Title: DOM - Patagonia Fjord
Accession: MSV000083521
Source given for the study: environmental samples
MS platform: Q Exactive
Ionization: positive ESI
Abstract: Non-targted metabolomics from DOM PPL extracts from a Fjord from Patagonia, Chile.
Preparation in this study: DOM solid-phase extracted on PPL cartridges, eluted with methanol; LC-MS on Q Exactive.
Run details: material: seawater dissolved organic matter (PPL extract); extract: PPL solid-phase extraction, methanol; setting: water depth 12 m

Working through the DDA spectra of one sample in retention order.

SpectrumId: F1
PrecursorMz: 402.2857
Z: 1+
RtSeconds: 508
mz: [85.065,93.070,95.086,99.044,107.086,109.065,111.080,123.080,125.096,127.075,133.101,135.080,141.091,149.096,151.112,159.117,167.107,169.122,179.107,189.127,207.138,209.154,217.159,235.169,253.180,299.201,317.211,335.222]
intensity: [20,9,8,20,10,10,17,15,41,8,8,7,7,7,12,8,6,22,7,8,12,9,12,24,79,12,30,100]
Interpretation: Likely formula C21H36O6 ([M+NH4]+, ion C21H40NO6+).
Peak assignments: 335.222 = C20H31O4+ (loss of CH9NO2) | 317.211 = C20H29O3+ (loss of CH11NO3) | 299.201 = C20H27O2+ (loss of CH13NO4) | 253.180 = C15H25O3+ (loss of C6H15NO3) | 217.159 = C15H21O+ (loss of C6H19NO5) | 209.154 = C13H21O2+ (loss of C8H19NO4) | 207.138 = C13H19O2+ (loss of C8H21NO4) | 189.127 = C13H17O+ | 179.107 = C11H15O2+ | 169.122 = C10H17O2+ | 167.107 = C10H15O2+ | 159.117 = C12H15+ | 151.112 = C10H15O+ | 141.091 = C8H13O2+ | 127.075 = C7H11O2+ | 125.096 = C8H13O+ | 111.080 = C7H11O+ | 109.065 = C7H9O+ | 107.086 = C8H11+ | 99.044 = C5H7O2+ | 95.086 = C7H11+ | 93.070 = C7H9+ | 85.065 = C5H9O+

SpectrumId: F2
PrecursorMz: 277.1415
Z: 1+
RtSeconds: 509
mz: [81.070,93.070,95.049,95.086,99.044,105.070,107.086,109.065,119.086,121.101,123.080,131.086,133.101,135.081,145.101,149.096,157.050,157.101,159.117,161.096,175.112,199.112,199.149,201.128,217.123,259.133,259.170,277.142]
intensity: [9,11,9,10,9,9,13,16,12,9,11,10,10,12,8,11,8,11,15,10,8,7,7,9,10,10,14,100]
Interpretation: Likely formula C14H22O4 ([M+Na]+, ion C14H22NaO4+).
Peak assignments: 277.142 = C14H22NaO4+ precursor | 217.123 = C14H17O2+ (loss of H5NaO2) | 201.128 = C14H17O+ (loss of H5NaO3) | 199.112 = C14H15O+ (loss of H7NaO3) | 175.112 = C12H15O+ (loss of C2H7NaO3) | 161.096 = C11H13O+ (loss of C3H9NaO3) | 159.117 = C12H15+ (loss of C2H7NaO4) | 157.101 = C12H13+ (loss of C2H9NaO4) | 157.050 = C7H9O4+ (loss of C7H13Na) | 131.086 = C10H11+ (loss of C4H11NaO4) | 119.086 = C9H11+ (loss of C5H11NaO4) | 109.065 = C7H9O+ (loss of C7H13NaO3) | 107.086 = C8H11+ (loss of C6H11NaO4) | 105.070 = C8H9+ (loss of C6H13NaO4) | 99.044 = C5H7O2+ (loss of C9H15NaO2) | 95.086 = C7H11+ (loss of C7H11NaO4) | 95.049 = C6H7O+ (loss of C8H15NaO3) | 93.070 = C7H9+ (loss of C7H13NaO4) | 81.070 = C6H9+ (loss of C8H13NaO4)

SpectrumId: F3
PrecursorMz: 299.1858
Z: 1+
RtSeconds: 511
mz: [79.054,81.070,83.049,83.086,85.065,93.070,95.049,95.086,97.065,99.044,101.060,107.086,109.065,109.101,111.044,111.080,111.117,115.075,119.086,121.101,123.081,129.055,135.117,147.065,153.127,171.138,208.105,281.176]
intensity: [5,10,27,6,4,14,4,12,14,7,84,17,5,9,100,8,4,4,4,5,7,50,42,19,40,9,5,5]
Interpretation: The ion is C16H27O5+.
Peak assignments: 281.176 = C16H25O4+ (loss of H2O) | 171.138 = C10H19O2+ (loss of C6H8O3) | 153.127 = C10H17O+ (loss of C6H10O4) | 147.065 = C6H11O4+ (loss of C10H16O) | 135.117 = C10H15+ (loss of C6H12O5) | 129.055 = C6H9O3+ (loss of C10H18O2) | 111.080 = C7H11O+ (loss of C9H16O4) | 111.044 = C6H7O2+ (loss of C10H20O3) | 109.101 = C8H13+ (loss of C8H14O5) | 109.065 = C7H9O+ (loss of C9H18O4) | 107.086 = C8H11+ (loss of C8H16O5) | 101.060 = C5H9O2+ (loss of C11H18O3) | 99.044 = C5H7O2+ | 97.065 = C6H9O+ | 95.086 = C7H11+ | 95.049 = C6H7O+ | 93.070 = C7H9+ | 85.065 = C5H9O+ | 83.086 = C6H11+ | 83.049 = C5H7O+ | 81.070 = C6H9+ | 79.054 = C6H7+

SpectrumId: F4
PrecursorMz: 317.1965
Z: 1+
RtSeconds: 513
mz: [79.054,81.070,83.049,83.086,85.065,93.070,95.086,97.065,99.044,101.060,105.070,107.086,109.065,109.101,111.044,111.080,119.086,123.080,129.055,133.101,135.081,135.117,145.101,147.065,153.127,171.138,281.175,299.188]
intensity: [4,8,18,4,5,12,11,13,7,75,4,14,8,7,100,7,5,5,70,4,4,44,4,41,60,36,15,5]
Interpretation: Likely formula C16H28O6 ([M+H]+, ion C16H29O6+).
Peak assignments: 281.175 = C16H25O4+ (loss of 2 H2O) | 171.138 = C10H19O2+ (loss of C6H10O4) | 153.127 = C10H17O+ (loss of C6H12O5) | 147.065 = C6H11O4+ (loss of C10H18O2) | 135.117 = C10H15+ (loss of C6H14O6) | 129.055 = C6H9O3+ (loss of C10H20O3) | 119.086 = C9H11+ (loss of C7H18O6) | 111.080 = C7H11O+ | 111.044 = C6H7O2+ | 109.101 = C8H13+ | 109.065 = C7H9O+ | 107.086 = C8H11+ | 101.060 = C5H9O2+ | 99.044 = C5H7O2+ | 97.065 = C6H9O+ | 95.086 = C7H11+ | 93.070 = C7H9+ | 85.065 = C5H9O+ | 83.086 = C6H11+ | 83.049 = C5H7O+ | 81.070 = C6H9+ | 79.054 = C6H7+

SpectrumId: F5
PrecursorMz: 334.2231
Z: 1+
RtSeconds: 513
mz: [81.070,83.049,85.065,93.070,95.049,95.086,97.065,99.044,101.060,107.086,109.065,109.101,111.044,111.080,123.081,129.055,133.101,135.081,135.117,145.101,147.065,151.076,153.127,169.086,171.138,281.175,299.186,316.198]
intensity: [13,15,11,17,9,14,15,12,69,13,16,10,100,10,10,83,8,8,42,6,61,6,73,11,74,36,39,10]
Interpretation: Likely formula C16H28O6 ([M+NH4]+, ion C16H32NO6+).
Candidates for C16H28O6 [M+NH4]+, with the chance of each: O=C(O)CCCCCCCCCOC(=O)CCCCC(=O)O (in silico), p=0.17 | something else, p=0.83
Peak assignments: 299.186 = C16H27O5+ (loss of H2O + NH3) | 281.175 = C16H25O4+ (loss of 2 H2O + NH3) | 171.138 = C10H19O2+ (loss of C6H13NO4) | 169.086 = C9H13O3+ (loss of C7H19NO3) | 153.127 = C10H17O+ (loss of C6H15NO5) | 151.076 = C9H11O2+ (loss of C7H21NO4) | 147.065 = C6H11O4+ (loss of C10H21NO2) | 135.117 = C10H15+ (loss of C6H17NO6) | 129.055 = C6H9O3+ | 111.080 = C7H11O+ | 111.044 = C6H7O2+ | 109.101 = C8H13+ | 109.065 = C7H9O+ | 107.086 = C8H11+ | 101.060 = C5H9O2+ | 99.044 = C5H7O2+ | 97.065 = C6H9O+ | 95.086 = C7H11+ | 95.049 = C6H7O+ | 93.070 = C7H9+ | 85.065 = C5H9O+ | 83.049 = C5H7O+ | 81.070 = C6H9+

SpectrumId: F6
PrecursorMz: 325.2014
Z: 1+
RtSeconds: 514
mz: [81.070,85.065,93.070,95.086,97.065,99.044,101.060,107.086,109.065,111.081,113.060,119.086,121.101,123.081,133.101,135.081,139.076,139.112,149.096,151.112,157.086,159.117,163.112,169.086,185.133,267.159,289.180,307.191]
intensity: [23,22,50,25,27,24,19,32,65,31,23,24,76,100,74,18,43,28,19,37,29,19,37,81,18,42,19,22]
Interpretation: The ion is C18H29O5+.
Peak assignments: 307.191 = C18H27O4+ (loss of H2O) | 289.180 = C18H25O3+ (loss of 2 H2O) | 267.159 = C15H23O4+ (loss of C3H6O) | 169.086 = C9H13O3+ (loss of C9H16O2) | 163.112 = C11H15O+ (loss of C7H14O4) | 159.117 = C12H15+ (loss of C6H14O5) | 157.086 = C8H13O3+ (loss of C10H16O2) | 151.112 = C10H15O+ (loss of C8H14O4) | 139.112 = C9H15O+ (loss of C9H14O4) | 139.076 = C8H11O2+ (loss of C10H18O3) | 119.086 = C9H11+ | 113.060 = C6H9O2+ | 111.081 = C7H11O+ | 109.065 = C7H9O+ | 107.086 = C8H11+ | 101.060 = C5H9O2+ | 99.044 = C5H7O2+ | 97.065 = C6H9O+ | 95.086 = C7H11+ | 93.070 = C7H9+ | 85.065 = C5H9O+ | 81.070 = C6H9+

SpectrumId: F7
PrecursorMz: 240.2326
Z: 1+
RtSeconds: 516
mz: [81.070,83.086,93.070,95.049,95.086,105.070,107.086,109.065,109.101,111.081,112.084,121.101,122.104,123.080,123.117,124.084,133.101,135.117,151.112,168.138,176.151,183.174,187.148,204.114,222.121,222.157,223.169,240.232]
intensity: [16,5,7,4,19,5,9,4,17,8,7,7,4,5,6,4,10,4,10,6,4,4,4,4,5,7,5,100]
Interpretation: The ion is C15H30NO+.
Peak assignments: 240.232 = C15H30NO+ precursor | 183.174 = C12H23O+ (loss of C3H7N) | 168.138 = C10H18NO+ (loss of C5H12) | 123.117 = C9H15+ (loss of C6H15NO) | 111.081 = C7H11O+ (loss of C8H19N) | 109.101 = C8H13+ (loss of C7H17NO) | 109.065 = C7H9O+ (loss of C8H21N) | 107.086 = C8H11+ (loss of C7H19NO) | 105.070 = C8H9+ (loss of C7H21NO) | 95.086 = C7H11+ (loss of C8H19NO) | 95.049 = C6H7O+ (loss of C9H23N) | 93.070 = C7H9+ (loss of C8H21NO) | 83.086 = C6H11+ (loss of C9H19NO) | 81.070 = C6H9+ (loss of C9H21NO)

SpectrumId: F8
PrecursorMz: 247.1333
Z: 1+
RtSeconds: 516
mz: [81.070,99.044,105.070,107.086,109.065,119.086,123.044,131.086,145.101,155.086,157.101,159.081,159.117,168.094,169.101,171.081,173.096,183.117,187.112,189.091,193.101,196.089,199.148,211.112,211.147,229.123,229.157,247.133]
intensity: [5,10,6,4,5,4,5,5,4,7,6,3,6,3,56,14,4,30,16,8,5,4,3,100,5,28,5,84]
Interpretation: The ion is C15H19O3+.
Peak assignments: 247.133 = C15H19O3+ precursor | 229.123 = C15H17O2+ (loss of H2O) | 211.112 = C15H15O+ (loss of 2 H2O) | 193.101 = C15H13+ (loss of 3 H2O) | 189.091 = C12H13O2+ (loss of C3H6O) | 187.112 = C13H15O+ (loss of C2H4O2) | 183.117 = C14H15+ (loss of CH2O2 + H2O) | 173.096 = C12H13O+ (loss of C3H6O2) | 171.081 = C12H11O+ (loss of C3H8O2) | 169.101 = C13H13+ (loss of C2H6O3) | 159.117 = C12H15+ (loss of C3H4O3) | 157.101 = C12H13+ (loss of C3H6O3) | 155.086 = C12H11+ (loss of C3H8O3) | 131.086 = C10H11+ (loss of C5H8O3) | 123.044 = C7H7O2+ (loss of C8H12O) | 109.065 = C7H9O+ (loss of C8H10O2) | 107.086 = C8H11+ (loss of C7H8O3) | 105.070 = C8H9+ (loss of C7H10O3) | 99.044 = C5H7O2+ (loss of C10H12O) | 81.070 = C6H9+ (loss of C9H10O3)
